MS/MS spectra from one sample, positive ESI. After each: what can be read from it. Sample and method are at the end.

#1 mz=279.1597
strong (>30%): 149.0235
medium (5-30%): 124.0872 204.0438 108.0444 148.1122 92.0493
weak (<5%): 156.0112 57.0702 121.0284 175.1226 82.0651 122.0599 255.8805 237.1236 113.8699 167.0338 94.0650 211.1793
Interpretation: Likely formula C16H22O4 ([M+H]+, ion C16H23O4+). Class: Benzene and substituted derivatives. Confidence 0.90. Observed at 3.8 min.
Fragment ions: 57.0702: C4H9+; 121.0284: C7H5O2+; 149.0235: C8H5O3+
Possible structures for C16H22O4 [M+H]+ (probability): 0.12 Dibutyl phthalate, CCCCOC(=O)c1ccccc1C(=O)OCCCC; 0.11 Diisobutyl phthalate, CC(C)COC(=O)c1ccccc1C(=O)OCC(C)C; 0.04 Octyl hydrogen phthalate, CCCCCCCCOC(=O)c1ccccc1C(=O)O; 0.73 none of these

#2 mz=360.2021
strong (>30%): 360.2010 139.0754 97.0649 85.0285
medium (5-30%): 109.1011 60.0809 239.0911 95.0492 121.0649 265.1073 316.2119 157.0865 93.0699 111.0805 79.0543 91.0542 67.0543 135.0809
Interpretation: Likely formula C17H29NO7 ([M+H]+, ion C17H30NO7+). Class: Fatty Acyls. Confidence 0.93. Observed at 3.6 min.
Fragment ions: 60.0809: C3H10N+; 67.0543: C5H7+; 79.0543: C6H7+; 85.0285: C4H5O2+; 91.0542: C7H7+; 93.0699: C7H9+; 95.0492: C6H7O+; 97.0649: C6H9O+; 109.1011: C8H13+; 111.0805: C7H11O+; 121.0649: C8H9O+; 135.0809: C9H11O+; 139.0754: C8H11O2+; 157.0865: C8H13O3+; 265.1073: C14H17O5+ (loss of C3H13NO2); 316.2119: C16H30NO5+ (loss of CO2); 360.2010: C17H30NO7+ (precursor)
Possible structures for C17H29NO7 [M+H]+ (probability): 0.11 C[N+](C)(C)CC(CC(=O)[O-])OC(=O)CC1CCC(CCCC(=O)O)O1 (in silico); 0.89 none of these

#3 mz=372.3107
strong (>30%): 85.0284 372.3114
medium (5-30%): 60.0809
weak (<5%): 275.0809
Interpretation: The ion is C21H42NO4+. Class: Fatty Acyls. Confidence 0.92. Observed at 6.6 min.
Fragment ions: 60.0809: C3H10N+; 85.0284: C4H5O2+; 372.3114: C21H42NO4+ (precursor)

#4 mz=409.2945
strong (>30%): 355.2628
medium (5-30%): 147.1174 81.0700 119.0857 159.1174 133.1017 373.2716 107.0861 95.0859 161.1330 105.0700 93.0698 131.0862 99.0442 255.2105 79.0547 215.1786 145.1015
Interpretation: C24H40O5, [M+H]+: cholic acid or an isomer (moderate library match). CC(CCC(=O)O)C1CCC2C3C(O)CC4CC(O)CCC4(C)C3CC(O)C12C Ambiguous: Muricholic acid (CC(CCC(=O)O)C1CCC2C3C(O)C(O)C4CC(O)CCC4(C)C3CCC12C) fits too. (Steroids and steroid derivatives). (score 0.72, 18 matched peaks). Observed at 6.2 min.
Fragment ions: 95.0859: C7H11+; 105.0700: C8H9+; 107.0861: C8H11+; 119.0857: C9H11+; 131.0862: C10H11+; 133.1017: C10H13+; 145.1015: C11H13+; 147.1174: C11H15+; 159.1174: C12H15+; 161.1330: C12H17+; 215.1786: C16H23+; 355.2628: C24H35O2+ (loss of 3 H2O)

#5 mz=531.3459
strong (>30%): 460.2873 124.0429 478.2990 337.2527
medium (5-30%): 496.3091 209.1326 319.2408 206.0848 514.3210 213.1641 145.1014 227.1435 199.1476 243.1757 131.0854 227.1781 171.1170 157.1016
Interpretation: Level 3: related to the [M+NH4]+ ion of Cys-CA, CC(CCC(=O)NC(CS)C(=O)O)C1CCC2C3C(O)CC4CC(O)CCC4(C)C3CC(O)C12C, with +H2 (+2.0157 Da). 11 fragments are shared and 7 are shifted. So [M+NH4]+ of C27H47NO6S. Suggests two more hydrogens (a reduced form). Treat the relationship as a lead only. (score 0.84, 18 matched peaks). Observed at 5.8 min.
Fragment ions: 124.0429: C3H10NO2S+; 145.1014: C11H13+; 157.1016: C12H13+; 171.1170: C13H15+; 199.1476: C15H19+; 206.0848: C8H16NO3S+; 213.1641: C16H21+; 227.1435: C16H19O+; 319.2408: C16H35N2O2S+; 460.2873: C27H42NO3S+ (loss of H9NO3); 478.2990: C27H44NO4S+ (loss of 2 H2O + NH3); 496.3091: C27H46NO5S+ (loss of H2O + NH3)

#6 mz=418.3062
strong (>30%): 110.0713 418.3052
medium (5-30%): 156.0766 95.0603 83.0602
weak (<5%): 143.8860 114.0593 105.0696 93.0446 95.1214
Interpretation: Likely formula C24H39N3O3 ([M+H]+, ion C24H40N3O3+). Class: Carboxylic acids and derivatives. Confidence 0.99. Observed at 6.5 min.
Fragment ions: 83.0602: C4H7N2+; 95.0603: C5H7N2+; 110.0713: C5H8N3+; 156.0766: C6H10N3O2+; 418.3052: C24H40N3O3+ (precursor)

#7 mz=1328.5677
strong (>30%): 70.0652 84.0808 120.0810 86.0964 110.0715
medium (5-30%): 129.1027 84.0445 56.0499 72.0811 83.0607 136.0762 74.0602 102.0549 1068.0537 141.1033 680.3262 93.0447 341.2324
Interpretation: Likely formula C32H41N5O8S ([2M+NH4]+, ion C64H86N11O16S2+). Class: Carboxylic acids and derivatives. This ion alone may not settle the call. Confidence 0.90. Observed at 4.9 min.
Fragment ions: 56.0499: C3H6N+; 70.0652: C4H8N+; 72.0811: C4H10N+; 74.0602: C3H8NO+; 83.0607: C4H7N2+; 84.0445: C4H6NO+; 84.0808: C5H10N+; 86.0964: C5H12N+; 93.0447: C5H5N2+; 102.0549: C4H8NO2+; 110.0715: C5H8N3+; 136.0762: C8H10NO+

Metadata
Source: Mus musculus
Acquired on: Q Exactive
Study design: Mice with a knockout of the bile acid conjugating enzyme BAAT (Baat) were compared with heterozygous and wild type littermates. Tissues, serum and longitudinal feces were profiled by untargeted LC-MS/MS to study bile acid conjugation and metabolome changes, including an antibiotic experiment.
Material: liver
Extract: 70% methanol
Data set: BAAT knockout mouse metabolome
